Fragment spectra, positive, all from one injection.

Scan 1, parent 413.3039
top, over 50% at m/z 413.305 [C27H41O3+ (precursor)].
high, 15 to 50% at m/z 95.085 [C7H11+], 109.101 [C8H13+], 137.059 [C8H9O2+], 151.148.
mid, 4 to 15% at m/z 93.069 [C7H9+], 107.085 [C8H11+], 121.064 [C8H9O+], 123.116, 395.294 [C27H39O2+ (loss of H2O)].
ID: Composition C27H41O3+; not identified further. (p = 1.00). RT 863 s.

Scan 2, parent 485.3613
top, over 50% at m/z 381.315 [C27H41O+ (loss of C4H8O3)].
high, 15 to 50% at m/z 163.111 [C11H15O+], 205.194, 382.318.
mid, 4 to 15% at m/z 95.085 [C7H11+], 109.101 [C8H13+], 149.132 [C11H17+], 161.096 [C11H13O+], 163.148 [C12H19+], 177.163 [C13H21+].
ID: Composition C31H49O4+; not identified further. (p = 0.99). RT 931 s.

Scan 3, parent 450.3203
top, over 50% at m/z 390.300 [C24H40NO3+ (loss of C2H4O2)].
high, 15 to 50% at m/z 95.085 [C7H11+], 391.304, 450.321 [C26H44NO5+ (precursor)].
mid, 4 to 15% at m/z 81.069 [C6H9+], 107.085 [C8H11+], 109.101 [C8H13+], 121.101, 123.116, 247.242 [C18H31+].
ID: Composition C26H44NO5+; not identified further. (p = 0.99). RT 846 s.

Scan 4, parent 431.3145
top, over 50% at m/z 413.305 [C27H41O3+ (loss of H2O)].
high, 15 to 50% at m/z 414.308.
mid, 4 to 15% at m/z 95.085 [C7H11+], 109.101 [C8H13+], 151.147, 177.091 [C11H13O2+], 205.195, 217.122 [C14H17O2+], 219.210 [C16H27+], 395.295 [C27H39O2+ (loss of 2 H2O)].
ID: Composition C27H43O4+; not identified further. (p = 0.99). RT 838 s.

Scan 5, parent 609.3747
top, over 50% at m/z 609.376 [C35H54NaO7+ (precursor)].
high, 15 to 50% at m/z 213.073 [C8H14NaO5+].
mid, 4 to 15% at m/z 419.292, 505.329, 606.484.
low, up to 4% at m/z 214.076, 506.333, 607.488.
ID: Likely formula C35H54O7 ([M+Na]+, ion C35H54NaO7+). (p = 0.99). RT 918 s.
Possible structures for C35H54O7 [M+Na]+ (probability): CCC1(C)CCCC2(C)C1CCC1(C)C2CC(OC(=O)CC(C)OC(=O)CC(C)O)C2(C)C(C=O)C(C(C)=O)=CCC12 (in silico) (0.15); something else (0.85)

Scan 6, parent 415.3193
top, over 50% at m/z 397.309 [C27H41O2+ (loss of H2O)].
high, 15 to 50% at m/z 95.085 [C7H11+], 109.100 [C8H13+], 123.116, 177.090 [C11H13O2+], 191.106 [C12H15O2+], 219.210 [C16H27+ (loss of C11H16O3)], 398.313, 413.304, 415.320 [C27H43O3+ (precursor)].
ID: Likely formula C27H42O3 ([M+H]+, ion C27H43O3+). (p = 0.73). RT 905 s.
Possible structures for C27H42O3 [M+H]+ (probability): CCC1(C)CCCC2(C)C1CCC1(C)C2CC(O)C2(C)C3=C(CCC12)C(C)OC3=O (0.31); CCC12CCCC(C)(C)C1CCC1(C)C2CC(O)C2(C)C3=C(CCC12)C(C)OC3=O (0.04); CCC1(C)CCCC2(C)C1CCC1(C)C2CC(O)C2(C)C3=C(CCC12)C(=O)CC3O (0.03); CCC1(C)CCCC2(C)C1CCC1(C)C3CC(O)C4=C(C(=O)OC4C)C3(C)CCC21 (0.03); something else (0.59)

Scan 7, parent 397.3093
top, over 50% at m/z 397.310 [C27H41O2+ (precursor)].
mid, 4 to 15% at m/z 95.085 [C7H11+], 107.085 [C8H11+], 109.101 [C8H13+], 121.100, 123.117, 133.100 [C10H13+], 177.163 [C13H21+], 205.194, 395.294.
ID: Composition C27H41O2+; not identified further. (p = 1.00). RT 836 s.

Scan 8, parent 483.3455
top, over 50% at m/z 379.299 [C27H39O+ (loss of C4H8O3)], 483.346 [C31H47O4+ (precursor)].
high, 15 to 50% at m/z 397.309 [C27H41O2+ (loss of C4H6O2)].
mid, 4 to 15% at m/z 95.085 [C7H11+], 109.101 [C8H13+], 135.080 [C9H11O+], 161.095 [C11H13O+], 163.074 [C10H11O2+], 177.090 [C11H13O2+], 380.302.
ID: Composition C31H47O4+; not identified further. (p = 0.99). RT 824 s.

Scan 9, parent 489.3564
top, over 50% at m/z 385.310 [C26H41O2+ (loss of C4H8O3)].
high, 15 to 50% at m/z 147.080 [C10H11O+], 367.299 [C26H39O+ (loss of C4H10O4)], 386.314.
mid, 4 to 15% at m/z 95.085 [C7H11+], 109.101 [C8H13+], 123.116, 151.147, 163.075 [C10H11O2+], 368.302.
ID: Composition C30H49O5+; not identified further. (p = 1.00). RT 856 s.

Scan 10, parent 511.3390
top, over 50% at m/z 511.339 [C30H48NaO5+ (precursor)].
high, 15 to 50% at m/z 407.293.
mid, 4 to 15% at m/z 408.294, 411.325, 499.343.
low, up to 4% at m/z 95.085 [C7H11+], 205.195, 409.307, 410.305.
ID: Likely formula C30H48O5 ([M+Na]+, ion C30H48NaO5+). (p = 0.95). RT 857 s.
Possible structures for C30H48O5 [M+Na]+ (probability): CCC1(C)CCCC2(C)C1CCC1(C)C3CC(O)C(C(C)=O)=CC3(C)C(OC(=O)CC(C)O)CC21 (0.14); CC(C)OC(=O)C(C)(C)C(O)C=CC(C)C1CCC2C(=CC=C3CC(O)CC(O)C3)CCCC21C (0.03); something else (0.83)

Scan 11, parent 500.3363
top, over 50% at m/z 500.337 [C30H46NO5+ (precursor)].
high, 15 to 50% at m/z 216.101 [C13H14NO2+], 231.088, 232.096 [C13H14NO3+], 262.107 [C14H16NO4+], 450.300 [C29H40NO3+ (loss of CH6O2)].
mid, 4 to 15% at m/z 95.085 [C7H11+], 109.101 [C8H13+], 244.096 [C14H14NO3+], 397.308 [C27H41O2+ (loss of C3H5NO3)].
ID: Composition C30H46NO5+; not identified further. (p = 0.99). RT 844 s.

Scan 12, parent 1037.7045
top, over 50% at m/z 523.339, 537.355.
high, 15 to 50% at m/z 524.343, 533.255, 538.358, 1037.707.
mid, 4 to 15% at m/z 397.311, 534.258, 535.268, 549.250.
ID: Unassigned. RT 925 s.

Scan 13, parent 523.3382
top, over 50% at m/z 523.339 [C31H48NaO5+ (precursor)].
mid, 4 to 15% at m/z 127.036 [C4H8NaO3+].
low, up to 4% at m/z 393.278, 410.305, 419.292, 424.320, 485.352, 495.344 [C30H48NaO4+ (loss of CO)], 521.255.
ID: Likely formula C31H48O5 ([M+Na]+, ion C31H48NaO5+). Another ion of the same compound would help confirm this. (p = 0.92). RT 824 s.

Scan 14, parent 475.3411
top, over 50% at m/z 397.310 [C27H41O2+ (loss of C2H6O3)].
high, 15 to 50% at m/z 398.314, 415.321 [C27H43O3+ (loss of C2H4O2)].
mid, 4 to 15% at m/z 95.085 [C7H11+], 109.101 [C8H13+], 121.101, 177.162 [C13H21+], 205.194, 399.316, 472.344.
ID: Composition C29H47O5+; not identified further. (p = 0.99). RT 807 s.

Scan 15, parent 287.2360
top, over 50% at m/z 107.048 [C7H7O+ (loss of C13H24)].
mid, 4 to 15% at m/z 108.052, 121.064 [C8H9O+ (loss of C12H22)], 133.064 [C9H9O+ (loss of C11H22)], 147.079 [C10H11O+ (loss of C10H20)], 161.096 [C11H13O+ (loss of C9H18)], 287.237 [C20H31O+ (precursor)].
ID: Composition C20H31O+; not identified further. (p = 1.00). RT 814 s.
Possible structures for C20H30O [M+H]+ (probability): 14-Isopropylpodocarpa-8,11,13-trien-13-ol, CC(C)c1c(O)ccc2c1CCC1C(C)(C)CCCC21C (0.11); Ferruginol, CC(C)c1cc2c(cc1O)C1(C)CCCC(C)(C)C1CC2 (0.05); something else (0.84)

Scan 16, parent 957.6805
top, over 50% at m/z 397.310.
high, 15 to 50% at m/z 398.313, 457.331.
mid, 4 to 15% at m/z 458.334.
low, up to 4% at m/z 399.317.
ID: Unassigned. RT 889 s.

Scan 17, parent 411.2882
top, over 50% at m/z 151.038 [C8H7O3+], 411.289 [C27H39O3+ (precursor)].
high, 15 to 50% at m/z 95.085 [C7H11+], 109.101 [C8H13+], 165.054 [C9H9O3+].
mid, 4 to 15% at m/z 107.085 [C8H11+], 121.101, 123.116, 135.116, 149.132 [C11H17+].
ID: Composition C27H39O3+; not identified further. (p = 0.99). RT 881 s.

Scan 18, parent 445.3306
top, over 50% at m/z 385.310 [C26H41O2+ (loss of C2H4O2)].
high, 15 to 50% at m/z 95.085 [C7H11+], 147.080 [C10H11O+], 367.299 [C26H39O+ (loss of C2H6O3)], 386.313.
mid, 4 to 15% at m/z 109.101 [C8H13+], 151.147, 163.075 [C10H11O2+], 368.303, 427.320 [C28H43O3+ (loss of H2O)].
ID: Composition C28H45O4+; not identified further. (p = 0.94). RT 933 s.

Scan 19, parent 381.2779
top, over 50% at m/z 381.278 [C26H37O2+ (precursor)].
high, 15 to 50% at m/z 81.070 [C6H9+], 95.085 [C7H11+], 123.044 [C7H7O2+], 161.059 [C10H9O2+], 163.075 [C10H11O2+], 189.091 [C12H13O2+ (loss of C14H24)].
mid, 4 to 15% at m/z 109.101 [C8H13+], 151.074 [C9H11O2+], 175.074 [C11H11O2+].
ID: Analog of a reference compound (CC(C)=CCCC(C)=CCCC(C)=CCC=C(C)CCc1cc(O)ccc1O); mass difference -2.0157, -H2. Formula C26H36O2, [M+H]+. Most simply two fewer hydrogens (one more ring or double bond), position undetermined. Treat the relationship as a lead only. RT 849 s.

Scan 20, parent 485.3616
top, over 50% at m/z 485.362 [C31H49O4+ (precursor)].
high, 15 to 50% at m/z 383.294 [C26H39O2+ (loss of C5H10O2)].
mid, 4 to 15% at m/z 81.070 [C6H9+], 95.085 [C7H11+], 109.100 [C8H13+], 121.100, 123.116, 161.096 [C11H13O+], 205.195, 381.315 [C27H41O+ (loss of C4H8O3)].
ID: Composition C31H49O4+; not identified further. (p = 1.00). RT 845 s.

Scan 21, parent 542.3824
top, over 50% at m/z 186.091 [C12H12NO+], 406.310 [C28H40NO+ (loss of C5H12O4)], 424.321 [C28H42NO2+ (loss of C5H10O3)], 510.358 [C32H48NO4+ (loss of CH4O)].
high, 15 to 50% at m/z 95.085 [C7H11+], 392.294 [C27H38NO+ (loss of C6H14O4)], 407.314, 425.324, 511.361, 542.383 [C33H52NO5+ (precursor)].
ID: Likely formula C33H51NO5 ([M+H]+, ion C33H52NO5+). (p = 0.98). RT 848 s.

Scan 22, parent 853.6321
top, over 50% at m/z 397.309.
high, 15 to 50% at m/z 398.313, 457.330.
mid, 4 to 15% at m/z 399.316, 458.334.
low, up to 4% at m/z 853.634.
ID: No confident match or formula. RT 803 s.

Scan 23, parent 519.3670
top, over 50% at m/z 397.309 [C27H41O2+ (loss of C4H10O4)].
high, 15 to 50% at m/z 369.315 [C26H41O+ (loss of C5H10O5)], 398.313, 415.320 [C27H43O3+ (loss of C4H8O3)].
mid, 4 to 15% at m/z 95.085 [C7H11+], 109.101 [C8H13+], 177.163 [C13H21+], 205.195, 370.319, 416.324.
ID: Likely formula C31H50O6 ([M+H]+, ion C31H51O6+). (p = 0.95). RT 832 s.

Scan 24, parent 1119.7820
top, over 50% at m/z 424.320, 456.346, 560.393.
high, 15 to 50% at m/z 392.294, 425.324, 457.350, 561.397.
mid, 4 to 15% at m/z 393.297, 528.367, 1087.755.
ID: No annotation. RT 873 s.

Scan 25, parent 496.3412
top, over 50% at m/z 392.295 [C27H38NO+ (loss of C2H9NaO3)], 496.342 [C29H47NNaO4+ (precursor)].
high, 15 to 50% at m/z 174.091 [C11H12NO+], 393.297, 394.309, 443.315.
mid, 4 to 15% at m/z 95.085 [C7H11+], 188.106 [C12H14NO+], 205.195, 397.309.
ID: Composition C29H47NNaO4+; not identified further. Another ion of the same compound would help confirm this. (p = 0.93). RT 852 s.

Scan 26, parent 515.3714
top, over 50% at m/z 411.324 [C28H43O2+ (loss of C4H8O3)], 499.342 [C31H47O5+ (loss of CH4)], 515.372 [C32H51O5+ (precursor)].
high, 15 to 50% at m/z 95.085 [C7H11+], 109.101 [C8H13+], 205.194, 379.299 [C27H39O+ (loss of C5H12O4)], 410.305, 411.292, 500.344.
ID: Likely formula C32H50O5 ([M+H]+, ion C32H51O5+). (p = 0.94). RT 849 s.

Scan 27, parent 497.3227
top, over 50% at m/z 497.323 [C29H46NaO5+ (precursor)].
high, 15 to 50% at m/z 437.303, 485.326.
mid, 4 to 15% at m/z 205.194, 383.296 [C26H39O2+ (loss of C3H7NaO3)], 395.295 [C27H39O2+ (loss of C2H7NaO3)], 410.305, 438.306, 442.331, 443.315.
ID: Composition C29H46NaO5+; not identified further. Another ion of the same compound would help confirm this. (p = 0.95). RT 804 s.

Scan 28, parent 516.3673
top, over 50% at m/z 456.347 [C29H46NO3+ (loss of C2H4O2)].
high, 15 to 50% at m/z 424.321 [C28H42NO2+ (loss of C3H8O3)], 457.350.
mid, 4 to 15% at m/z 95.085 [C7H11+], 109.101 [C8H13+], 204.101 [C12H14NO2+], 238.143 [C13H20NO3+], 278.175 [C16H24NO3+], 392.295, 425.325.
ID: Likely formula C31H49NO5 ([M+H]+, ion C31H50NO5+). (p = 0.95). RT 875 s.

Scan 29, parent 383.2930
top, over 50% at m/z 123.043 [C7H7O2+].
high, 15 to 50% at m/z 95.085 [C7H11+], 109.101 [C8H13+], 383.294 [C26H39O2+ (precursor)].
mid, 4 to 15% at m/z 81.069 [C6H9+], 123.116, 137.059 [C8H9O2+], 149.059 [C9H9O2+], 149.132 [C11H17+], 163.075 [C10H11O2+].
ID: Likely formula C26H38O2 ([M+H]+, ion C26H39O2+). (p = 0.95). RT 895 s.
Possible structures for C26H38O2 [M+H]+ (probability): desmethyl tocotrienol, CC(C)=CCCC(C)=CCCC(C)=CCCC1(C)CCc2cc(O)ccc2O1 (0.12); CC(C)=CCCC(C)=CCCC(C)=CCCC1(C)CCc2cccc(O)c2O1 (0.05); CC(C)=CCCC(C)=CCC(Cc1cc(O)ccc1O)=C(C)CCC=C(C)C (0.05); CC(C)=CCCC(C)=CCCC(C)=CCCC(C)=CCc1ccc(O)c(O)c1 (0.03); something else (0.75)

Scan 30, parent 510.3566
top, over 50% at m/z 510.358 [C32H48NO4+ (precursor)].
high, 15 to 50% at m/z 162.091 [C10H12NO+].
mid, 4 to 15% at m/z 136.075 [C8H10NO+], 148.075 [C9H10NO+], 177.164 [C13H21+], 186.091 [C12H12NO+], 188.106 [C12H14NO+], 256.169 [C17H22NO+], 378.315 [C27H40N+ (loss of C5H8O4)], 406.310 [C28H40NO+ (loss of C4H8O3)].
ID: Composition C32H48NO4+; not identified further. (p = 0.94). RT 844 s.

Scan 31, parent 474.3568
top, over 50% at m/z 424.321 [C28H42NO2+ (loss of CH6O2)], 474.357 [C29H48NO4+ (precursor)].
high, 15 to 50% at m/z 392.295 [C27H38NO+ (loss of C2H10O3)], 425.324.
mid, 4 to 15% at m/z 95.085 [C7H11+], 136.075 [C8H10NO+], 240.138 [C16H18NO+], 254.154 [C17H20NO+], 393.298, 472.304.
ID: Composition C29H48NO4+; not identified further. (p = 0.97). RT 854 s.

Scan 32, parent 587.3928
top, over 50% at m/z 397.310 [C27H41O2+ (loss of C8H14O5)].
high, 15 to 50% at m/z 379.299 [C27H39O+], 398.313, 587.394 [C35H55O7+ (precursor)].
mid, 4 to 15% at m/z 95.085 [C7H11+], 109.101 [C8H13+], 123.116, 173.096 [C12H13O+], 205.194, 554.347.
ID: Composition C35H55O7+; not identified further. (p = 0.99). RT 878 s.

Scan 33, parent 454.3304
top, over 50% at m/z 454.332 [C29H44NO3+ (precursor)].
high, 15 to 50% at m/z 194.081 [C10H12NO3+].
mid, 4 to 15% at m/z 81.069 [C6H9+], 95.086 [C7H11+], 151.062, 152.070 [C8H10NO2+], 182.080 [C9H12NO3+], 397.310 [C27H41O2+ (loss of C2H3NO)].
low, up to 4% at m/z 109.101 [C8H13+], 135.116.
ID: Likely formula C29H43NO3 ([M+H]+, ion C29H44NO3+). (p = 0.93). RT 865 s.
Possible structures for C29H43NO3 [M+H]+ (probability): COC(=O)c1ccc(OC)c(N(CC=C(C)CCC=C(C)C)CC=C(C)CCC=C(C)C)c1 (0.32); COC(=O)c1ccc(OC)c(NCC=C(C)CCC=C(C)CCC=C(C)CCC=C(C)C)c1 (0.04); CC(C)=CCCC(C)=CCCC(C)=CCCC1(C)CCc2cc(OC(=O)CN)cc(C)c2O1 (in silico) (0.03); something else (0.61)

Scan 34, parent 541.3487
top, over 50% at m/z 541.350 [C31H50NaO6+ (precursor)].
mid, 4 to 15% at m/z 127.036 [C4H8NaO3+], 393.314, 410.304, 437.302, 442.330, 485.362, 539.332.
low, up to 4% at m/z 438.307, 486.365.
ID: Likely formula C31H50O6 ([M+Na]+, ion C31H50NaO6+). (p = 0.96). RT 830 s.

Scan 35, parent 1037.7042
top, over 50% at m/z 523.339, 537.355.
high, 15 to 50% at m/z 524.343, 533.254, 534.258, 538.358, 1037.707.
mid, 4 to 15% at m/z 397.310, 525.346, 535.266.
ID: No confident match or formula. RT 923 s.

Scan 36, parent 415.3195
top, over 50% at m/z 397.310 [C27H41O2+ (loss of H2O)], 415.320 [C27H43O3+ (precursor)].
high, 15 to 50% at m/z 95.085 [C7H11+], 109.101 [C8H13+], 205.195, 369.314 [C26H41O+ (loss of CH2O2)], 398.313, 413.305.
mid, 4 to 15% at m/z 121.100, 123.116.
ID: Composition C27H43O3+; not identified further. (p = 1.00). RT 830 s.

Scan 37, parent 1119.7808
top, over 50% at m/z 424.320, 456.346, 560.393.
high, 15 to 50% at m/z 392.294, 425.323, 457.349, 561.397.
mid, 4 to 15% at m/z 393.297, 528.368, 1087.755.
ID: Unknown. RT 872 s.

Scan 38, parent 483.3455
top, over 50% at m/z 379.299 [C27H39O+ (loss of C4H8O3)].
high, 15 to 50% at m/z 159.080 [C11H11O+], 380.303, 483.347 [C31H47O4+ (precursor)].
mid, 4 to 15% at m/z 95.085 [C7H11+], 109.101 [C8H13+], 123.116, 131.049 [C9H7O+], 173.096 [C12H13O+], 185.096 [C13H13O+].
ID: Composition C31H47O4+; not identified further. (p = 0.99). RT 868 s.

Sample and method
Organism or sample type: Mycale (sponge)
Setting: Solomon Islands
Material: frozen sponge tissue
Method: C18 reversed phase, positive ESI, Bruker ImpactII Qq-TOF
Extract: dichloromethane-methanol (1:1)
Project: Mass spec data for marine sponges of disparate phylogeny
